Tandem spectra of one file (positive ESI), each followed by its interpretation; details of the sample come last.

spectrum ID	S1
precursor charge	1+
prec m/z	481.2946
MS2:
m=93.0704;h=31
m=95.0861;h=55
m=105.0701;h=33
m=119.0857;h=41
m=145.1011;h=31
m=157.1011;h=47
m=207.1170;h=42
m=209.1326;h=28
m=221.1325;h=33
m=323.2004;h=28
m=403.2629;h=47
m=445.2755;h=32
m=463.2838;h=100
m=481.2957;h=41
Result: The ion is C30H41O5+. Collision energy 27.5.
Fragment ions: m/z 481.2957 C30H41O5+ precursor; m/z 463.2838 C30H39O4+ (H2O lost); m/z 445.2755 C30H37O3+ (2 H2O lost); m/z 403.2629 C28H35O2+ (C2H6O3 lost); m/z 323.2004 C22H27O2+ (C8H14O3 lost); m/z 221.1325 C17H17+; m/z 209.1326 C16H17+; m/z 207.1170 C16H15+; m/z 157.1011 C12H13+; m/z 145.1011 C11H13+; m/z 119.0857 C9H11+; m/z 105.0701 C8H9+; m/z 95.0861 C7H11+; m/z 93.0704 C7H9+

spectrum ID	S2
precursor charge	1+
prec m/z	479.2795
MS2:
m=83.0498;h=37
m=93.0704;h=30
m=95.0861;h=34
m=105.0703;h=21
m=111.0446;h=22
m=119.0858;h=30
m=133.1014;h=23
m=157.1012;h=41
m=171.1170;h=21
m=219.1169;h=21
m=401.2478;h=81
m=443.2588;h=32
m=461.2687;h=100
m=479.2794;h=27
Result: The ion is C30H39O5+. Collision energy 27.5.
Fragment ions: m/z 479.2794 C30H39O5+ precursor; m/z 461.2687 C30H37O4+ (H2O lost); m/z 443.2588 C30H35O3+ (2 H2O lost); m/z 401.2478 C28H33O2+ (C2H6O3 lost); m/z 219.1169 C17H15+; m/z 171.1170 C13H15+; m/z 157.1012 C12H13+; m/z 133.1014 C10H13+; m/z 119.0858 C9H11+; m/z 111.0446 C6H7O2+; m/z 105.0703 C8H9+; m/z 95.0861 C7H11+; m/z 93.0704 C7H9+; m/z 83.0498 C5H7O+

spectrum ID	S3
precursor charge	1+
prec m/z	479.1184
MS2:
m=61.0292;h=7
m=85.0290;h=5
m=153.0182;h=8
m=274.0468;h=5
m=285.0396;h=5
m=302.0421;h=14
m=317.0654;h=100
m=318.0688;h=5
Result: Neutral formula C22H22O12 ([M+H]+); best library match Isorhamnetin-3-O-glucoside, SMILES COc1cc(-c2oc3cc(O)cc(O)c3c(=O)c2OC2OC(CO)C(O)C(O)C2O)ccc1O. Stereochemistry is not determined. Class: Phenylpropanoids and polyketides > Flavonoids. Collision energy 27.5.
Fragment ions: m/z 317.0654 C16H13O7+ (C6H10O5 lost); m/z 302.0421 C15H10O7+•; m/z 285.0396 C15H9O6+ (C7H14O6 lost); m/z 153.0182 C7H5O4+; m/z 85.0290 C4H5O2+

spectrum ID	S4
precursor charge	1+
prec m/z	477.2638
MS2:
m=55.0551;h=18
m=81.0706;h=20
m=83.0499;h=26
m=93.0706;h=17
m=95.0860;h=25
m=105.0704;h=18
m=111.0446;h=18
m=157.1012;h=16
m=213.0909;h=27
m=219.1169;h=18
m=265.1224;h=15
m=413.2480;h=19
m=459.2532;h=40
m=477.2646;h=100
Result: The ion is C30H37O5+. Collision energy 27.5.
Fragment ions: m/z 477.2646 C30H37O5+ precursor; m/z 459.2532 C30H35O4+ (H2O lost); m/z 413.2480 C29H33O2+ (CH2O2 + H2O lost); m/z 265.1224 C18H17O2+; m/z 219.1169 C17H15+; m/z 213.0909 C14H13O2+; m/z 157.1012 C12H13+; m/z 111.0446 C6H7O2+; m/z 105.0704 C8H9+; m/z 95.0860 C7H11+; m/z 93.0706 C7H9+; m/z 83.0499 C5H7O+; m/z 81.0706 C6H9+; m/z 55.0551 C4H7+

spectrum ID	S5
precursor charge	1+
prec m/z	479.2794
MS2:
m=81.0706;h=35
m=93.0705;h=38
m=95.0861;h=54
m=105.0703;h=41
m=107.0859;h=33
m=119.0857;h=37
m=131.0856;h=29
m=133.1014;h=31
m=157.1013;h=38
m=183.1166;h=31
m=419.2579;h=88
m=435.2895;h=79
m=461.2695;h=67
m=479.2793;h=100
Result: The ion is C30H39O5+. Collision energy 27.5.
Fragment ions: m/z 479.2793 C30H39O5+ precursor; m/z 461.2695 C30H37O4+ (H2O lost); m/z 435.2895 C29H39O3+ (CO2 lost); m/z 419.2579 C28H35O3+ (C2H4O2 lost); m/z 183.1166 C14H15+; m/z 157.1013 C12H13+; m/z 133.1014 C10H13+; m/z 131.0856 C10H11+; m/z 119.0857 C9H11+; m/z 107.0859 C8H11+; m/z 105.0703 C8H9+; m/z 95.0861 C7H11+; m/z 93.0705 C7H9+; m/z 81.0706 C6H9+

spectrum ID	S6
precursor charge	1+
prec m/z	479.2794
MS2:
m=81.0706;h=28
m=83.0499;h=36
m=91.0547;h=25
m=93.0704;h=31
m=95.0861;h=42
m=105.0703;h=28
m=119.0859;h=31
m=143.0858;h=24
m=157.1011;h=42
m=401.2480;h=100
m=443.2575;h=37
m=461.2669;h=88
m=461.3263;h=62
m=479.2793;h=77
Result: The ion is C30H39O5+. Collision energy 27.5.
Fragment ions: m/z 479.2793 C30H39O5+ precursor; m/z 443.2575 C30H35O3+ (2 H2O lost); m/z 401.2480 C28H33O2+ (C2H6O3 lost); m/z 157.1011 C12H13+; m/z 143.0858 C11H11+; m/z 119.0859 C9H11+; m/z 105.0703 C8H9+; m/z 95.0861 C7H11+; m/z 93.0704 C7H9+; m/z 91.0547 C7H7+; m/z 83.0499 C5H7O+; m/z 81.0706 C6H9+

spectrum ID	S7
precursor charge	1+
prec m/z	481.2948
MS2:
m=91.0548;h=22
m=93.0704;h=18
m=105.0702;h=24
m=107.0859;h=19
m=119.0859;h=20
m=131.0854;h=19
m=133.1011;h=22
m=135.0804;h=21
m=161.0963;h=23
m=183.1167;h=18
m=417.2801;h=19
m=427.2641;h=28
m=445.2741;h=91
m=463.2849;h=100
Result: The ion is best explained as C30H41O5+. Collision energy 27.5.
Fragment ions: m/z 463.2849 C30H39O4+ (H2O lost); m/z 445.2741 C30H37O3+ (2 H2O lost); m/z 427.2641 C30H35O2+ (3 H2O lost); m/z 417.2801 C29H37O2+ (CH2O2 + H2O lost); m/z 183.1167 C14H15+; m/z 161.0963 C11H13O+; m/z 135.0804 C9H11O+; m/z 133.1011 C10H13+; m/z 131.0854 C10H11+; m/z 119.0859 C9H11+; m/z 107.0859 C8H11+; m/z 105.0702 C8H9+; m/z 93.0704 C7H9+; m/z 91.0548 C7H7+

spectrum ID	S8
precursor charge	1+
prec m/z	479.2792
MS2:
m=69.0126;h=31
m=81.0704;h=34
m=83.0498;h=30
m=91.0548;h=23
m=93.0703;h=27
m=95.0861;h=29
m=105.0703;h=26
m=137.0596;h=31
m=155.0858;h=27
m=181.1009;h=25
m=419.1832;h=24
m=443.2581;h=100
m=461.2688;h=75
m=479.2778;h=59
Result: The ion is C30H39O5+. Collision energy 27.5.
Fragment ions: m/z 479.2778 C30H39O5+ precursor; m/z 461.2688 C30H37O4+ (H2O lost); m/z 443.2581 C30H35O3+ (2 H2O lost); m/z 181.1009 C14H13+; m/z 155.0858 C12H11+; m/z 137.0596 C8H9O2+; m/z 105.0703 C8H9+; m/z 95.0861 C7H11+; m/z 93.0703 C7H9+; m/z 91.0548 C7H7+; m/z 83.0498 C5H7O+; m/z 81.0704 C6H9+

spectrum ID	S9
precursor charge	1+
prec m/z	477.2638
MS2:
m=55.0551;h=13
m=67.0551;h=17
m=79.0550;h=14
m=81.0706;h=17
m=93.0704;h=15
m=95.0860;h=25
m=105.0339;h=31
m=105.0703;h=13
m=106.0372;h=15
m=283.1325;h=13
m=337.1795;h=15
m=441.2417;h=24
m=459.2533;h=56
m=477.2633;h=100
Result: Best ion formula, uncertain: C30H37O5+. Collision energy 27.5.
Fragment ions: m/z 477.2633 C30H37O5+ precursor; m/z 459.2533 C30H35O4+ (H2O lost); m/z 337.1795 C22H25O3+ (C8H12O2 lost); m/z 283.1325 C18H19O3+ (C12H18O2 lost); m/z 105.0703 C8H9+; m/z 105.0339 C7H5O+; m/z 95.0860 C7H11+; m/z 93.0704 C7H9+; m/z 81.0706 C6H9+; m/z 79.0550 C6H7+; m/z 67.0551 C5H7+; m/z 55.0551 C4H7+

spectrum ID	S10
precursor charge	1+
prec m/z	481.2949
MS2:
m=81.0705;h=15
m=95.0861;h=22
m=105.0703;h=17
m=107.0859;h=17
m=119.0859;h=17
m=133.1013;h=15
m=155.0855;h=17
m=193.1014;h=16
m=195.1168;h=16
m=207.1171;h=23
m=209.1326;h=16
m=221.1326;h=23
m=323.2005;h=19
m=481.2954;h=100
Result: The ion is C30H41O5+. Collision energy 27.5.
Fragment ions: m/z 481.2954 C30H41O5+ precursor; m/z 323.2005 C22H27O2+ (C8H14O3 lost); m/z 221.1326 C17H17+; m/z 209.1326 C16H17+; m/z 207.1171 C16H15+; m/z 195.1168 C15H15+; m/z 193.1014 C15H13+; m/z 155.0855 C12H11+; m/z 133.1013 C10H13+; m/z 119.0859 C9H11+; m/z 107.0859 C8H11+; m/z 105.0703 C8H9+; m/z 95.0861 C7H11+; m/z 81.0705 C6H9+

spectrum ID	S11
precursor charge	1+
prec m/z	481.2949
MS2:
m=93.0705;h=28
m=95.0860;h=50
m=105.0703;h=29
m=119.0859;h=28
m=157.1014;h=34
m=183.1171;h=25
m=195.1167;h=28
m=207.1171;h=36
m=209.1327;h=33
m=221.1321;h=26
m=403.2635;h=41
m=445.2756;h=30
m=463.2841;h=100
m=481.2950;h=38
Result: The ion is C30H41O5+. Collision energy 27.5.
Fragment ions: m/z 481.2950 C30H41O5+ precursor; m/z 463.2841 C30H39O4+ (H2O lost); m/z 445.2756 C30H37O3+ (2 H2O lost); m/z 403.2635 C28H35O2+ (C2H6O3 lost); m/z 221.1321 C17H17+; m/z 209.1327 C16H17+; m/z 207.1171 C16H15+; m/z 195.1167 C15H15+; m/z 183.1171 C14H15+; m/z 157.1014 C12H13+; m/z 119.0859 C9H11+; m/z 105.0703 C8H9+; m/z 95.0860 C7H11+; m/z 93.0705 C7H9+

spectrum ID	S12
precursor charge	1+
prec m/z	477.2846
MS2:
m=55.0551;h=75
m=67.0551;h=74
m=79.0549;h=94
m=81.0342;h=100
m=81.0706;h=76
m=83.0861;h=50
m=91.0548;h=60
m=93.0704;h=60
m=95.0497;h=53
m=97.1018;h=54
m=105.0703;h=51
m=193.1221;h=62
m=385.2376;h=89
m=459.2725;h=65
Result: The ion is C27H41O7+. Collision energy 27.5.
Fragment ions: m/z 385.2376 C24H33O4+ (C3H8O3 lost); m/z 193.1221 C12H17O2+; m/z 105.0703 C8H9+; m/z 97.1018 C7H13+; m/z 95.0497 C6H7O+; m/z 93.0704 C7H9+; m/z 91.0548 C7H7+; m/z 83.0861 C6H11+; m/z 81.0706 C6H9+; m/z 81.0342 C5H5O+; m/z 79.0549 C6H7+; m/z 67.0551 C5H7+; m/z 55.0551 C4H7+

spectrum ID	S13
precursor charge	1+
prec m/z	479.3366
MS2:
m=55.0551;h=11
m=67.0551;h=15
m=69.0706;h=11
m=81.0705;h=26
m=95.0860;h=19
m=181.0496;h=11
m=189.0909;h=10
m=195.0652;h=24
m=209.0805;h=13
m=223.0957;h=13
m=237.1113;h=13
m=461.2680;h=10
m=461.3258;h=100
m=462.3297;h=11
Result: The ion is C28H47O6+. Collision energy 27.5.
Fragment ions: m/z 461.3258 C28H45O5+ (H2O lost); m/z 209.0805 C11H13O4+; m/z 195.0652 C10H11O4+; m/z 189.0909 C12H13O2+; m/z 181.0496 C9H9O4+; m/z 95.0860 C7H11+; m/z 81.0705 C6H9+; m/z 69.0706 C5H9+; m/z 67.0551 C5H7+; m/z 55.0551 C4H7+

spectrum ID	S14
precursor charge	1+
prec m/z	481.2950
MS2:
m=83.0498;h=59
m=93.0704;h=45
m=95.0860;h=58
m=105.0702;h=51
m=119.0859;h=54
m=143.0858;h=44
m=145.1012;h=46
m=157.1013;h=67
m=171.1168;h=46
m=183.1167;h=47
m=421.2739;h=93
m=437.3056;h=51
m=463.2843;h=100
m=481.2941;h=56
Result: The ion is best explained as C30H41O5+. Collision energy 27.5.
Fragment ions: m/z 481.2941 C30H41O5+ precursor; m/z 463.2843 C30H39O4+ (H2O lost); m/z 437.3056 C29H41O3+ (CO2 lost); m/z 421.2739 C28H37O3+ (C2H4O2 lost); m/z 183.1167 C14H15+; m/z 171.1168 C13H15+; m/z 157.1013 C12H13+; m/z 145.1012 C11H13+; m/z 143.0858 C11H11+; m/z 119.0859 C9H11+; m/z 105.0702 C8H9+; m/z 95.0860 C7H11+; m/z 93.0704 C7H9+; m/z 83.0498 C5H7O+

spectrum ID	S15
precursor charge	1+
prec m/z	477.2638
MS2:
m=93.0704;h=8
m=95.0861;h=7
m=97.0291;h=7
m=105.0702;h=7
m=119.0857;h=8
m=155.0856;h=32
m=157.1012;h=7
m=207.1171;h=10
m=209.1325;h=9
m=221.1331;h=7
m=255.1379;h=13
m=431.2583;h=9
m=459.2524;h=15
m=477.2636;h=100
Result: The ion is C30H37O5+. Collision energy 27.5.
Fragment ions: m/z 477.2636 C30H37O5+ precursor; m/z 459.2524 C30H35O4+ (H2O lost); m/z 431.2583 C29H35O3+ (CH2O2 lost); m/z 255.1379 C17H19O2+; m/z 221.1331 C17H17+; m/z 209.1325 C16H17+; m/z 207.1171 C16H15+; m/z 157.1012 C12H13+; m/z 155.0856 C12H11+; m/z 119.0857 C9H11+; m/z 105.0702 C8H9+; m/z 97.0291 C5H5O2+; m/z 95.0861 C7H11+; m/z 93.0704 C7H9+

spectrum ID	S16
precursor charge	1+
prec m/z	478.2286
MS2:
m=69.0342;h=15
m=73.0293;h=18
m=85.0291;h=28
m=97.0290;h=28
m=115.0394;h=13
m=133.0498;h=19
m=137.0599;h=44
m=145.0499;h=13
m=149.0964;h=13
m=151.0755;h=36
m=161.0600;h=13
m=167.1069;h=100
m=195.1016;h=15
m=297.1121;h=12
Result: Ion C21H36NO11+, likely [M+NH4]+ of C21H32O11; structure open. Collision energy 27.5.
Fragment ions: m/z 195.1016 C11H15O3+; m/z 167.1069 C10H15O2+; m/z 161.0600 C10H9O2+; m/z 151.0755 C9H11O2+; m/z 149.0964 C10H13O+; m/z 145.0499 C6H9O4+; m/z 137.0599 C8H9O2+; m/z 133.0498 C5H9O4+; m/z 115.0394 C5H7O3+; m/z 97.0290 C5H5O2+; m/z 85.0291 C4H5O2+; m/z 73.0293 C3H5O2+; m/z 69.0342 C4H5O+

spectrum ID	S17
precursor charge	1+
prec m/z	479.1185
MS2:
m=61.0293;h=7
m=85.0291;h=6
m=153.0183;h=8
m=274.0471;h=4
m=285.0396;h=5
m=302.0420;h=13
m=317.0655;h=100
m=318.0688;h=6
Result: Level 2: Isorhamnetin-3-O-glucoside | C22H22O12 | [M+H]+ | COc1cc(-c2oc3cc(O)cc(O)c3c(=O)c2OC2OC(CO)C(O)C(O)C2O)ccc1O Stereochemistry is not determined. Compound class: Flavonoids. Collision energy 27.5.
Fragment ions: m/z 317.0655 C16H13O7+ (C6H10O5 lost); m/z 302.0420 C15H10O7+•; m/z 285.0396 C15H9O6+ (C7H14O6 lost); m/z 153.0183 C7H5O4+; m/z 85.0291 C4H5O2+

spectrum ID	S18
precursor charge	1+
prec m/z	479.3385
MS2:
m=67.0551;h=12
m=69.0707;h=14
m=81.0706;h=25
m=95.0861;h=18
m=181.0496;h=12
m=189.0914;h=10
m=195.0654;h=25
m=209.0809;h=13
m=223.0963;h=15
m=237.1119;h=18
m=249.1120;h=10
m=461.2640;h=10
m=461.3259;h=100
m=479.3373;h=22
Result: The ion is C28H47O6+. Collision energy 27.5.
Fragment ions: m/z 479.3373 C28H47O6+ precursor; m/z 461.3259 C28H45O5+ (H2O lost); m/z 249.1120 C14H17O4+; m/z 237.1119 C13H17O4+; m/z 223.0963 C12H15O4+; m/z 209.0809 C11H13O4+; m/z 195.0654 C10H11O4+; m/z 189.0914 C12H13O2+; m/z 181.0496 C9H9O4+; m/z 95.0861 C7H11+; m/z 81.0706 C6H9+; m/z 69.0707 C5H9+; m/z 67.0551 C5H7+

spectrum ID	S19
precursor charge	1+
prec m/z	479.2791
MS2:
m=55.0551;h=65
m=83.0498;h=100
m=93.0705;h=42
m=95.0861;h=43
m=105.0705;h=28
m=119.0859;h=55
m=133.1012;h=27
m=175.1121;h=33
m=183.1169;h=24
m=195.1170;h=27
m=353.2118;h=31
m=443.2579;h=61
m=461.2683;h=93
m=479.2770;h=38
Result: The ion is C30H39O5+. Collision energy 27.5.
Fragment ions: m/z 479.2770 C30H39O5+ precursor; m/z 461.2683 C30H37O4+ (H2O lost); m/z 443.2579 C30H35O3+ (2 H2O lost); m/z 353.2118 C23H29O3+ (C7H10O2 lost); m/z 195.1170 C15H15+; m/z 183.1169 C14H15+; m/z 175.1121 C12H15O+; m/z 133.1012 C10H13+; m/z 119.0859 C9H11+; m/z 105.0705 C8H9+; m/z 95.0861 C7H11+; m/z 93.0705 C7H9+; m/z 83.0498 C5H7O+; m/z 55.0551 C4H7+

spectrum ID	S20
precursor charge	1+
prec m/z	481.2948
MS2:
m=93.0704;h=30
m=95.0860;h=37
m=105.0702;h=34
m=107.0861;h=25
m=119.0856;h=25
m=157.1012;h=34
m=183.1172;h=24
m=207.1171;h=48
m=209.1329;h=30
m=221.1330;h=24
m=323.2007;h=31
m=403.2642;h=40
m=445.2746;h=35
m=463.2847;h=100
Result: The ion is C30H41O5+. Collision energy 27.5.
Fragment ions: m/z 463.2847 C30H39O4+ (H2O lost); m/z 445.2746 C30H37O3+ (2 H2O lost); m/z 403.2642 C28H35O2+ (C2H6O3 lost); m/z 323.2007 C22H27O2+ (C8H14O3 lost); m/z 221.1330 C17H17+; m/z 209.1329 C16H17+; m/z 207.1171 C16H15+; m/z 183.1172 C14H15+; m/z 157.1012 C12H13+; m/z 119.0856 C9H11+; m/z 107.0861 C8H11+; m/z 105.0702 C8H9+; m/z 95.0860 C7H11+; m/z 93.0704 C7H9+

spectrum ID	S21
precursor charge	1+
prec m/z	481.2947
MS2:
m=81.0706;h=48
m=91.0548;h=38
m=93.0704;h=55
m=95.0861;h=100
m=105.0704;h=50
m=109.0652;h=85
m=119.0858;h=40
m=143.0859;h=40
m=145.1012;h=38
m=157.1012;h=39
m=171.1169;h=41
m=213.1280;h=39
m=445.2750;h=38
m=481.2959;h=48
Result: The ion is C30H41O5+. Collision energy 27.5.
Fragment ions: m/z 481.2959 C30H41O5+ precursor; m/z 445.2750 C30H37O3+ (2 H2O lost); m/z 213.1280 C15H17O+; m/z 171.1169 C13H15+; m/z 157.1012 C12H13+; m/z 145.1012 C11H13+; m/z 143.0859 C11H11+; m/z 119.0858 C9H11+; m/z 109.0652 C7H9O+; m/z 105.0704 C8H9+; m/z 95.0861 C7H11+; m/z 93.0704 C7H9+; m/z 91.0548 C7H7+; m/z 81.0706 C6H9+

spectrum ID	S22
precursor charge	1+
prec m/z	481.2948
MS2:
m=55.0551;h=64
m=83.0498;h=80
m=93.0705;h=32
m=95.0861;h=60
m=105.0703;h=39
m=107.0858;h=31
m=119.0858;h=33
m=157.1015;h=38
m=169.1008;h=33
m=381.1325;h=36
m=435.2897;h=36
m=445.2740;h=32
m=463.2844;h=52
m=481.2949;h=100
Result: The ion is C30H41O5+. Collision energy 27.5.
Fragment ions: m/z 481.2949 C30H41O5+ precursor; m/z 463.2844 C30H39O4+ (H2O lost); m/z 445.2740 C30H37O3+ (2 H2O lost); m/z 435.2897 C29H39O3+ (CH2O2 lost); m/z 169.1008 C13H13+; m/z 157.1015 C12H13+; m/z 119.0858 C9H11+; m/z 107.0858 C8H11+; m/z 105.0703 C8H9+; m/z 95.0861 C7H11+; m/z 93.0705 C7H9+; m/z 83.0498 C5H7O+; m/z 55.0551 C4H7+

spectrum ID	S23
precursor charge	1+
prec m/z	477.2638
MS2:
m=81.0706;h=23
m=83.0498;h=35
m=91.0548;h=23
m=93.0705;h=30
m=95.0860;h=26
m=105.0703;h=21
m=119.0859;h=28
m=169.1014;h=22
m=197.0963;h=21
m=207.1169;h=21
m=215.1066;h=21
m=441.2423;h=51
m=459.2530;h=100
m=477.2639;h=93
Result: The ion is C30H37O5+. Collision energy 27.5.
Fragment ions: m/z 477.2639 C30H37O5+ precursor; m/z 459.2530 C30H35O4+ (H2O lost); m/z 441.2423 C30H33O3+ (2 H2O lost); m/z 215.1066 C14H15O2+; m/z 207.1169 C16H15+; m/z 197.0963 C14H13O+; m/z 169.1014 C13H13+; m/z 119.0859 C9H11+; m/z 105.0703 C8H9+; m/z 95.0860 C7H11+; m/z 93.0705 C7H9+; m/z 91.0548 C7H7+; m/z 83.0498 C5H7O+; m/z 81.0706 C6H9+

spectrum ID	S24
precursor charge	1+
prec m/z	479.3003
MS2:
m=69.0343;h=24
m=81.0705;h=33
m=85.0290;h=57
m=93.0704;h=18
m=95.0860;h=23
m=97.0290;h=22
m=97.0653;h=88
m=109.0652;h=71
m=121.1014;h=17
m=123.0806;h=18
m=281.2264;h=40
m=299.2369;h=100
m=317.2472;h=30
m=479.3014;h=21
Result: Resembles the [M+H]+ spectrum of testosterone glucoside (CC12CCC(=O)C=C1CCC1C2CCC2(C)C(OC3OC(CO)C(O)C(O)C3O)CCC12, m/z 451.2690); the precursor differs by +C2H4. Formula C27H42O7, [M+H]+. Treat the relationship as a lead only. Collision energy 27.5.
Fragment ions: m/z 479.3014 C27H43O7+ precursor; m/z 317.2472 C21H33O2+ (C6H10O5 lost); m/z 299.2369 C21H31O+ (C6H12O6 lost); m/z 281.2264 C21H29+ (C6H14O7 lost); m/z 123.0806 C8H11O+; m/z 121.1014 C9H13+; m/z 109.0652 C7H9O+; m/z 97.0653 C6H9O+; m/z 97.0290 C5H5O2+; m/z 95.0860 C7H11+; m/z 93.0704 C7H9+; m/z 85.0290 C4H5O2+; m/z 81.0705 C6H9+; m/z 69.0343 C4H5O+

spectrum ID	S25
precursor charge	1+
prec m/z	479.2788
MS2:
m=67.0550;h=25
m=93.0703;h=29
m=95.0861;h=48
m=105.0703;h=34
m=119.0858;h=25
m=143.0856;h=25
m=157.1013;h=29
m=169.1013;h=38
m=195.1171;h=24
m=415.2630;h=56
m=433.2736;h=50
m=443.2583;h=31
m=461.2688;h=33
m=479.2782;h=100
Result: The ion is C30H39O5+. Collision energy 27.5.
Fragment ions: m/z 479.2782 C30H39O5+ precursor; m/z 461.2688 C30H37O4+ (H2O lost); m/z 443.2583 C30H35O3+ (2 H2O lost); m/z 433.2736 C29H37O3+ (CH2O2 lost); m/z 415.2630 C29H35O2+ (CH2O2 + H2O lost); m/z 195.1171 C15H15+; m/z 169.1013 C13H13+; m/z 157.1013 C12H13+; m/z 143.0856 C11H11+; m/z 119.0858 C9H11+; m/z 105.0703 C8H9+; m/z 95.0861 C7H11+; m/z 93.0703 C7H9+; m/z 67.0550 C5H7+

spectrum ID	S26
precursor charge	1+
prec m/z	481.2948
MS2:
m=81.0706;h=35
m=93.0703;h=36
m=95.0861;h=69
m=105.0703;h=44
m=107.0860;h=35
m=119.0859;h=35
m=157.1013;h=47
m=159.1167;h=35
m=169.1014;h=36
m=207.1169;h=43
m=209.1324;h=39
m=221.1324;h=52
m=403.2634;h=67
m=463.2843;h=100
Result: The ion is C30H41O5+. Collision energy 27.5.
Fragment ions: m/z 463.2843 C30H39O4+ (H2O lost); m/z 403.2634 C28H35O2+ (C2H6O3 lost); m/z 221.1324 C17H17+; m/z 209.1324 C16H17+; m/z 207.1169 C16H15+; m/z 169.1014 C13H13+; m/z 159.1167 C12H15+; m/z 157.1013 C12H13+; m/z 119.0859 C9H11+; m/z 107.0860 C8H11+; m/z 105.0703 C8H9+; m/z 95.0861 C7H11+; m/z 93.0703 C7H9+; m/z 81.0706 C6H9+

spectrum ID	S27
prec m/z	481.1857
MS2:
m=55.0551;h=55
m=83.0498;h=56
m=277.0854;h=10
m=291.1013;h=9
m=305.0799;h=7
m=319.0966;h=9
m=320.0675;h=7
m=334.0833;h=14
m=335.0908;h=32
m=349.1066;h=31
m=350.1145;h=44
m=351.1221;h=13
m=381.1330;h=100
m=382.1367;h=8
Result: Not annotated. Collision energy 27.5.

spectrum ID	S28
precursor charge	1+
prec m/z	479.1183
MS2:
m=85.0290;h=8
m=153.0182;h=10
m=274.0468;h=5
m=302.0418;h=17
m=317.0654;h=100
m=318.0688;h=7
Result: [M+H]+ of Isorhamnetin-3-O-glucoside (C22H22O12); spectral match. COc1cc(-c2oc3cc(O)cc(O)c3c(=O)c2OC2OC(CO)C(O)C(O)C2O)ccc1O A positional isomer or stereoisomer could give the same spectrum. Compound class: Phenylpropanoids and polyketides / Flavonoids. Collision energy 27.5.
Fragment ions: m/z 317.0654 C16H13O7+ (C6H10O5 lost); m/z 302.0418 C15H10O7+•; m/z 153.0182 C7H5O4+; m/z 85.0290 C4H5O2+

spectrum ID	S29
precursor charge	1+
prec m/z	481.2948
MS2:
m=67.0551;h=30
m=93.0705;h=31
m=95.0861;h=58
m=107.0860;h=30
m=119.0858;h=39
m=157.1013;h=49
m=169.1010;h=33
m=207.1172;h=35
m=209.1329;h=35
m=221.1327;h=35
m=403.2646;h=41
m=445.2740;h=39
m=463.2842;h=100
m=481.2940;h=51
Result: The ion is C30H41O5+. Collision energy 27.5.
Fragment ions: m/z 481.2940 C30H41O5+ precursor; m/z 463.2842 C30H39O4+ (H2O lost); m/z 445.2740 C30H37O3+ (2 H2O lost); m/z 403.2646 C28H35O2+ (C2H6O3 lost); m/z 221.1327 C17H17+; m/z 209.1329 C16H17+; m/z 207.1172 C16H15+; m/z 169.1010 C13H13+; m/z 157.1013 C12H13+; m/z 119.0858 C9H11+; m/z 107.0860 C8H11+; m/z 95.0861 C7H11+; m/z 93.0705 C7H9+; m/z 67.0551 C5H7+

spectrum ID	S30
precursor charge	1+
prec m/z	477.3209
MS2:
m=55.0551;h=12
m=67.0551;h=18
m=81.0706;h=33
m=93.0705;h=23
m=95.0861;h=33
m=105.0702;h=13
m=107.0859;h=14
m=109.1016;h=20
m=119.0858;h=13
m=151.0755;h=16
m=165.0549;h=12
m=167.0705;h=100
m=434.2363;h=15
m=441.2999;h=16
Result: The ion is C28H45O6+. Collision energy 27.5.
Fragment ions: m/z 441.2999 C28H41O4+ (2 H2O lost); m/z 167.0705 C9H11O3+; m/z 165.0549 C9H9O3+; m/z 151.0755 C9H11O2+; m/z 119.0858 C9H11+; m/z 109.1016 C8H13+; m/z 107.0859 C8H11+; m/z 105.0702 C8H9+; m/z 95.0861 C7H11+; m/z 93.0705 C7H9+; m/z 81.0706 C6H9+; m/z 67.0551 C5H7+; m/z 55.0551 C4H7+

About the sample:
Study organism: Schisandra chinensis
Instrument: Q Exactive
Title: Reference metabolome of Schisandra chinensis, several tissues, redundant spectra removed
